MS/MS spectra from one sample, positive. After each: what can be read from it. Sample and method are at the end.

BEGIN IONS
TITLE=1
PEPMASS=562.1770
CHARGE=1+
85.028 14 C4H5O2+
105.018 16 C3H5O4+
127.039 22 C6H7O3+
134.060 47 C8H8NO+
145.049 16 C6H9O4+
152.071 100 C8H10NO2+
153.074 8
190.086 7 C11H12NO2+
207.064 8
231.051 16 C9H11O7+
249.061 11 C9H13O8+
292.057 7
560.206 8
562.178 8 precursor
END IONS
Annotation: C23H32NO15+; most likely C23H31NO15 as [M+H]+. No structure assigned. It comes off at 148 s.

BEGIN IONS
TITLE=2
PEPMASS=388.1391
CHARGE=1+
121.028 10 C7H5O2+
122.032 6
223.097 6 C12H15O4+ (C8H7NO3 lost)
224.100 10
285.062 7
299.042 6
301.058 55 C15H11NO6+•
302.063 15
316.082 100 C16H14NO6+ (C4H8O lost)
317.087 16
327.108 6
368.145 7
370.126 9 C20H20NO6+ (H2O lost)
388.140 99 precursor
END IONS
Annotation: C20H22NO7+; most likely C20H21NO7 as [M+H]+. No structure assigned. Likely class: Quinolines and derivatives. It comes off at 150 s.
Candidates for C20H21NO7 [M+H]+, with the chance of each: Dihydroxycitracridone I, COc1c(O)ccc2c(=O)c3c(O)cc4c(c3n(C)c12)C(O)C(O)C(C)(C)O4, p=0.10; something else, p=0.90

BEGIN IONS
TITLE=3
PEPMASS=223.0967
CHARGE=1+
105.034 24 C7H5O+ (C5H10O3 lost)
117.030 5
121.028 100 C7H5O2+ (C5H10O2 lost)
122.031 12
135.120 3
145.029 7 C9H5O2+ (C3H10O2 lost)
155.052 3
162.031 3
177.054 14 C10H9O3+ (C2H6O lost)
204.182 5
207.137 6
208.032 4
209.081 3
223.097 52 precursor
END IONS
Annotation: C12H15O4+; most likely C12H14O4 as [M+H]+. No structure assigned. Likely class: Benzene and substituted derivatives. It comes off at 150 s.

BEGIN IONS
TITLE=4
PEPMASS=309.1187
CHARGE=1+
75.044 20 C3H7O2+
85.029 100 C4H5O2+
88.048 5
97.028 7 C5H5O2+
101.059 5 C5H9O2+
103.044 5
109.029 4 C6H5O2+
127.041 9
129.055 41 C6H9O3+ (C6H12O6 lost)
147.040 4
147.065 82 C6H11O4+ (C6H10O5 lost)
148.072 7
170.112 4
267.101 6
END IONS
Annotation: Best ion formula, uncertain: C12H21O9+. It comes off at 165 s.
Candidates for C12H22O10 [M+H-H2O]+, with the chance of each: Neohesperidose, CC1OC(OC2C(O)OC(CO)C(O)C2O)C(O)C(O)C1O, p=0.37; Robinose, CC1OC(OCC2OC(O)C(O)C(O)C2O)C(O)C(O)C1O, p=0.13; beta-Fucp-(1->3)-Glcp, CC1OC(OC2C(O)C(O)OC(CO)C2O)C(O)C(O)C1O, p=0.07; something else, p=0.43

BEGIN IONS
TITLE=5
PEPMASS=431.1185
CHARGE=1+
137.059 4 C8H9O2+
141.055 3
165.055 13 C9H9O3+
183.065 100 C9H11O4+
184.069 11
254.118 2
431.117 3 precursor
END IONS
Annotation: C18H23O12+; most likely C18H22O12 as [M+H]+. No structure assigned. Likely class: Organooxygen compounds. It comes off at 167 s.

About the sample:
Source: Citrus sinensis
Mass spectrometer: maXis 4G
Preparation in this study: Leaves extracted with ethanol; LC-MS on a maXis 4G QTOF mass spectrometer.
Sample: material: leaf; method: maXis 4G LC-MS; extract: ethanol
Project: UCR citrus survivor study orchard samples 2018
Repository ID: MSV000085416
